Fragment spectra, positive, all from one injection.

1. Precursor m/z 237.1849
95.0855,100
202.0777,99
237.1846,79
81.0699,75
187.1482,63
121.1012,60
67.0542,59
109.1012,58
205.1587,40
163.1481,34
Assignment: Ion formula C15H25O2+; adduct and structure open. Confidence 1.00. It comes off at 9.5 min.
Peaks: 67.0542: C5H7+; 81.0699: C6H9+; 95.0855: C7H11+; 109.1012: C8H13+; 121.1012: C9H13+; 163.1481: C12H19+ loss of C3H6O2; 187.1482: C14H19+ loss of CH6O2; 205.1587: C14H21O+ loss of CH4O; 237.1846: precursor

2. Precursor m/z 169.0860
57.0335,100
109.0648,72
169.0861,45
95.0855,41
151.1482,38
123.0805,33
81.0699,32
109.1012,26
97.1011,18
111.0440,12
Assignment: Ion formula C9H13O3+; adduct and structure open. Confidence 0.99. It comes off at 9.3 min.
Peaks: 57.0335: C3H5O+; 81.0699: C6H9+ loss of C3H4O3; 95.0855: C7H11+ loss of C2H2O3; 97.1011: C7H13+ loss of C2O3; 109.0648: C7H9O+ loss of C2H4O2; 111.0440: C6H7O2+ loss of C3H6O; 169.0861: precursor

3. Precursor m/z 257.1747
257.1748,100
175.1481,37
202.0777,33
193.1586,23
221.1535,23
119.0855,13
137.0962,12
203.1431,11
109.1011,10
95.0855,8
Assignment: Likely formula C14H24O4 ([M+H]+, ion C14H25O4+). Confidence 0.95. It comes off at 9.4 min.
Peaks: 95.0855: C7H11+; 109.1011: C8H13+; 119.0855: C9H11+; 137.0962: C9H13O+; 175.1481: C13H19+ loss of CH6O4; 193.1586: C13H21O+ loss of CH2O2 + H2O; 203.1431: C14H19O+ loss of 3 H2O; 221.1535: C14H21O2+ loss of 2 H2O; 257.1748: precursor

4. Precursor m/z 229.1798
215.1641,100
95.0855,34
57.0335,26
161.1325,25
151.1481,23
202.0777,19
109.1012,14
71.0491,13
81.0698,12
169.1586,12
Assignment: Likely formula C13H24O3 ([M+H]+, ion C13H25O3+). Likely class: Fatty Acyls. Confidence 0.97. It comes off at 9.3 min.
Peaks: 57.0335: C3H5O+; 71.0491: C4H7O+; 81.0698: C6H9+; 95.0855: C7H11+; 109.1012: C8H13+; 151.1481: C11H19+ loss of C2H6O3; 161.1325: C12H17+ loss of CH8O3; 169.1586: C11H21O+ loss of C2H4O2; 215.1641: C12H23O3+ loss of CH2

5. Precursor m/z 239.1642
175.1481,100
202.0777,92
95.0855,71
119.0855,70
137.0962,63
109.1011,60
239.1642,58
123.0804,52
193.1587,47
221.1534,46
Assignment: Ion formula C14H23O3+; adduct and structure open. Confidence 1.00. It comes off at 9.4 min.
Peaks: 95.0855: C7H11+; 109.1011: C8H13+; 119.0855: C9H11+; 137.0962: C9H13O+; 175.1481: C13H19+ loss of CH2O2 + H2O; 193.1587: C13H21O+ loss of CH2O2; 221.1534: C14H21O2+ loss of H2O; 239.1642: precursor

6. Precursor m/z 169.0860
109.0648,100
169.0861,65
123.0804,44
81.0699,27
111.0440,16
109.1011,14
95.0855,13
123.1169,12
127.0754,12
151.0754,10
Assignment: Likely formula C9H12O3 ([M+H]+, ion C9H13O3+). Confidence 0.81. It comes off at 9.5 min.
Chance of each structure for C9H12O3 [M+H]+: 3-methyl-2-(3-oxobutyl)-2H-furan-5-one, CC(=O)CCC1OC(=O)C=C1C: 27%; 3,5-dimethyl-5-(2-oxopropyl)furan-2-one, CC(=O)CC1(C)C=C(C)C(=O)O1: 14%; CC(=O)CCC1=C(C)COC1=O (in silico): 5%; none of these: 54%
Peaks: 81.0699: C6H9+ loss of C3H4O3; 95.0855: C7H11+ loss of C2H2O3; 109.0648: C7H9O+ loss of C2H4O2; 111.0440: C6H7O2+ loss of C3H6O; 127.0754: C7H11O2+ loss of C2H2O; 151.0754: C9H11O2+ loss of H2O; 169.0861: precursor

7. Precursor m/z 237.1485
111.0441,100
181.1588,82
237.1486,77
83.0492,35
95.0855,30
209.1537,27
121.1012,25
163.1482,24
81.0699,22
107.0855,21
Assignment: Ion formula C14H21O3+; adduct and structure open. Confidence 1.00. It comes off at 9.4 min.
Peaks: 81.0699: C6H9+; 83.0492: C5H7O+; 95.0855: C7H11+; 107.0855: C8H11+; 111.0441: C6H7O2+; 121.1012: C9H13+; 163.1482: C12H19+ loss of C2H2O3; 181.1588: C12H21O+ loss of C2O2; 209.1537: C13H21O2+ loss of CO; 237.1486: precursor

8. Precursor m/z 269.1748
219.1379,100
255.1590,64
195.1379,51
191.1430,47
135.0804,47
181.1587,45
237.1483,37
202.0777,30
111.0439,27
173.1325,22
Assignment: Ion formula C15H25O4+; adduct and structure open. Possibly formed in the source. Confidence 1.00. It comes off at 9.4 min.
Peaks: 111.0439: C6H7O2+; 135.0804: C9H11O+; 173.1325: C13H17+ loss of C2H8O4; 181.1587: C12H21O+ loss of C3H4O3; 191.1430: C13H19O+ loss of C2H6O3; 195.1379: C12H19O2+ loss of C3H6O2; 219.1379: C14H19O2+ loss of CH6O2; 237.1483: C14H21O3+ loss of CH4O; 255.1590: C14H23O4+ loss of CH2

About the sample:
Listed for the study as a whole: Synechococcus, environmental samples
Acquired on: Orbitrap Exploris 480
Preparation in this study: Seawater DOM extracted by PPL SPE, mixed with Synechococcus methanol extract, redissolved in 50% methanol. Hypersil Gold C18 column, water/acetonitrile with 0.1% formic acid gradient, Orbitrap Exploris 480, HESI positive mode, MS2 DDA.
Run details: material: DOM extract with low algal extract (5 ug); method: Pos mode, MS2, Orbitrap Exploris 480, C18
Study: DOM Interlab Ring Trial LCMS - Lab 26
